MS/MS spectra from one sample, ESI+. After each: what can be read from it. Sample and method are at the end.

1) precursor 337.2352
319.226 100 C20H31O3+
291.231 88 C19H31O2+
337.238 73 C20H33O4+ precursor
301.214 72 C20H29O2+
273.222 30 C19H29O+
292.237 25
320.229 24
193.123 15 C12H17O2+
255.212 15 C19H27+
245.225 14 C18H29+
302.220 13
274.221 11
335.224 10
109.104 9
What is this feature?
Tentative composition C20H33O4+. Confidence 0.80. Eluted at 5.4 min.

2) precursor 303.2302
303.231 100 C20H31O2+ precursor
193.122 41 C12H17O2+
257.230 29
179.106 17 C11H15O2+
285.217 17
109.101 11 C8H13+
259.233 10
147.116 9 C11H15+
258.215 8
227.180 7 C17H23+
244.083 6
301.212 6
85.102 6 C6H13+
159.116 6 C12H15+
Best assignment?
Composition C20H31O2+; not identified further. Confidence 0.98. Eluted at 6.1 min.
Candidates for C20H30O2 [M+H]+, with the chance of each: 0.30 (5xi,9xi,13alpha)-Pimara-7,15-dien-18-oic acid, C=CC1(C)CCC2C(=CCC3C(C)(C(=O)O)CCCC23C)C1; 0.70 something else

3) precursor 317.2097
317.211 100 C20H29O3+ precursor
271.203 15 C19H27O+
215.145 10 C15H19O+
299.200 7 C20H27O2+
243.211 7 C18H27+
272.207 5
197.130 5 C15H17+
123.118 4 C9H15+
173.130 4
216.143 4
261.148 3 C16H21O3+
253.193 3 C19H25+
229.193 3 C17H25+
289.215 3 C19H29O2+
What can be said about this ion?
Composition C20H29O3+; not identified further. Confidence 0.99. Eluted at 5.1 min.

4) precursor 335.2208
317.210 100 C20H29O3+
271.204 33 C19H27O+
318.211 12
291.232 8 C19H31O2+
319.224 8
335.219 6 C20H31O4+ precursor
273.224 6 C19H29O+
272.209 6
215.148 6
299.201 5 C20H27O2+
243.212 5 C18H27+
187.151 5
229.155 5
173.139 5
Which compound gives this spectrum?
C20H31O4+; most likely C20H30O4 as [M+H]+. No structure assigned. Confidence 0.83. Eluted at 5.0 min.

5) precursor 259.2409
259.241 100 C19H31+ precursor
177.163 21 C13H21+
189.165 16 C14H21+
163.150 13
95.085 11 C7H11+
135.119 11
123.119 10 C9H15+
109.103 9
97.101 7 C7H13+
151.148 5 C11H19+
161.131 5 C12H17+
149.131 5 C11H17+
107.090 3
143.989 3
What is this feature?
Composition C19H31+; not identified further. Confidence 1.00. Eluted at 7.3 min.

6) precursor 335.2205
317.213 100 C20H29O3+
201.162 35 C15H21+
271.203 29 C19H27O+
335.219 24 C20H31O4+ precursor
318.218 21
215.141 16 C15H19O+
247.167 8 C16H23O2+
211.151 6
253.194 6 C19H25+
299.199 5 C20H27O2+
256.142 5
197.137 5
287.202 5 C19H27O2+
179.102 4
What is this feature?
Composition C20H31O4+; not identified further. Confidence 0.99. Eluted at 5.1 min.

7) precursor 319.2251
319.225 100 C20H31O3+ precursor
263.164 20 C16H23O3+
273.220 13 C19H29O+
217.156 11 C15H21O+
255.209 11 C19H27+
264.168 5
301.212 4 C20H29O2+
165.130 3
274.225 3
256.215 3
304.188 3
123.115 2
199.147 2 C15H19+
177.130 2
What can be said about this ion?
C20H31O3+; most likely C20H30O3 as [M+H]+. No structure assigned. Confidence 0.91. Eluted at 6.0 min.

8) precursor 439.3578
439.356 100 C30H47O2+ precursor
191.178 50 C14H23+
95.085 32 C7H11+
203.178 25 C15H23+
189.162 23 C14H21+
205.194 19 C15H25+
149.132 18 C11H17+
109.101 16 C8H13+
247.165 14
248.171 14
221.186 13
249.185 13 C16H25O2+
289.214 12 C19H29O2+
206.195 11
What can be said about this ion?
Composition C30H47O2+; not identified further. Likely class: Prenol lipids. Confidence 0.98. Eluted at 7.1 min.
Candidates for C30H48O3 [M+H-H2O]+, with the chance of each: 0.05 Ursolic acid (Malol), CC1CC(C(=O)O)C2CCC3(C)C(=CCC4C5(C)CCC(O)C(C)(C)C5CCC43C)C2C1C; 0.04 Dulcioic acid, CC1C(C(=O)O)CCC2(C)CCC3(C)C(=CCC4C5(C)CCC(O)C(C)(C)C5CCC43C)C12; 0.04 Maprounic acid b805169k075, CC1CCC2(C)CCC3(C)C(=CCC4C5(C)CCC(O)C(C)(C)C5CCC43C)C2C1C(=O)O; 0.87 something else

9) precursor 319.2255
319.226 100 C20H31O3+ precursor
263.165 30 C16H23O3+
273.220 29 C19H29O+
255.248 16
301.214 14 C20H29O2+
217.153 12
274.224 10
123.117 7 C9H15+
95.088 6
151.113 6 C10H15O+
173.134 5 C13H17+
217.116 5
149.102 4
223.147 4 C17H19+
Which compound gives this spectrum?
Composition C20H31O3+; not identified further. Confidence 0.99. Eluted at 6.0 min.
Candidates for C20H30O3 [M+H]+, with the chance of each: 0.10 Isosteviol, CC12CCC3C(CCC4C(C)(C(=O)O)CCCC34C)(CC1=O)C2; 0.90 something else

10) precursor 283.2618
265.252 100 C18H33O+
247.239 55 C18H31+
283.265 41 C18H35O2+ precursor
191.177 36
195.177 28
266.259 25
177.162 21
149.131 16 C11H17+
81.068 16 C6H9+
109.102 16 C8H13+
85.098 15
209.190 14 C14H25O+
97.065 14 C6H9O+
153.127 14 C10H17O+
Which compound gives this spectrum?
Composition C18H35O2+; not identified further. Confidence 1.00. Eluted at 7.8 min.
Candidates for C18H34O2 [M+H]+, with the chance of each: 0.10 5-tetradecyloxolan-2-one, CCCCCCCCCCCCCCC1CCC(=O)O1; 0.90 something else

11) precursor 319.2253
273.220 100 C19H29O+
319.225 96 C20H31O3+ precursor
301.215 51 C20H29O2+
255.209 42 C19H27+
212.236 22
193.122 16 C12H17O2+
274.223 15
302.218 13
199.147 12 C15H19+
191.143 12 C13H19O+
109.102 10 C8H13+
203.142 9 C14H19O+
217.159 9 C15H21O+
159.114 8
Which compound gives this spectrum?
Composition C20H31O3+; not identified further. Confidence 1.00. Eluted at 4.8 min.

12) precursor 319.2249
319.224 100 C20H31O3+ precursor
273.222 41 C19H29O+
255.210 14 C19H27+
301.213 10 C20H29O2+
163.111 10 C11H15O+
317.699 10
93.072 10
165.126 9 C11H17O+
173.129 8
302.211 8
245.232 8
121.104 7
133.102 6 C10H13+
131.086 6 C10H11+
Annotation?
Composition C20H31O3+; not identified further. Confidence 0.98. Eluted at 5.4 min.
Candidates for C20H30O3 [M+H]+, with the chance of each: 0.25 Steviol, C=C1CC23CCC4C(C)(C(=O)O)CCCC4(C)C2CCC1(O)C3; 0.14 Isosteviol, CC12CCC3C(CCC4C(C)(C(=O)O)CCCC34C)(CC1=O)C2; 0.61 something else

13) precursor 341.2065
341.209 100 C20H30NaO3+ precursor
323.200 32 C20H28NaO2+
143.010 23 C7H4NaO2+
324.205 12
113.962 11
173.132 11 C13H17+
133.103 10 C10H13+
248.178 9
325.178 9 C19H26NaO3+
240.233 9
325.244 8
203.180 8 C15H23+
262.271 8
247.166 8 C14H24NaO2+
Best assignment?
Composition C20H30NaO3+; not identified further. This ion alone may not settle the call. Confidence 0.94. Eluted at 5.9 min.

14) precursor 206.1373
206.138 100 C9H20NO4+ precursor
188.126 29 C9H18NO3+
102.053 9 C4H8NO2+
104.077 5
189.141 5
170.115 4
142.122 3 C8H16NO+
165.114 2 C7H17O4+
Best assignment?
C9H20NO4+; most likely C9H19NO4 as [M+H]+. No structure assigned. Confidence 0.84. Eluted at 5.9 min.
Candidates for C9H19NO4 [M+H]+, with the chance of each: 0.17 Dexpanthenol, CC(C)(CO)C(O)C(=O)NCCCO; 0.12 CC(NCCCCCC(=O)O)C(O)O; 0.71 something else

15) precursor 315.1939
315.195 100 C20H27O3+ precursor
187.111 50 C13H15O+
199.111 7 C14H15O+
227.139 5
188.114 5
269.189 5 C19H25O+
213.126 4 C15H17O+
171.079 4 C12H11O+
147.080 2 C10H11O+
227.175 2
251.180 2 C19H23+
173.097 2 C12H13O+
157.061 2
209.134 1 C16H17+
Identity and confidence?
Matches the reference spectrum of 1,4a-dimethyl-9-oxo-7-propan-2-yl-3,4,10,10a-tetrahydro-2H-phenanthrene-1-carboxylic acid. Formula C20H26O3, ion [M+H]+, structure CC(C)c1ccc2c(c1)C(=O)CC1C(C)(C(=O)O)CCCC21C. Eluted at 5.7 min.

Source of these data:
Sample origin: Homo sapiens
Acquired on: maXis
Preparation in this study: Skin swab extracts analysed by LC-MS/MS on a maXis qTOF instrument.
Material: skin swab extract
Study: skin swabs
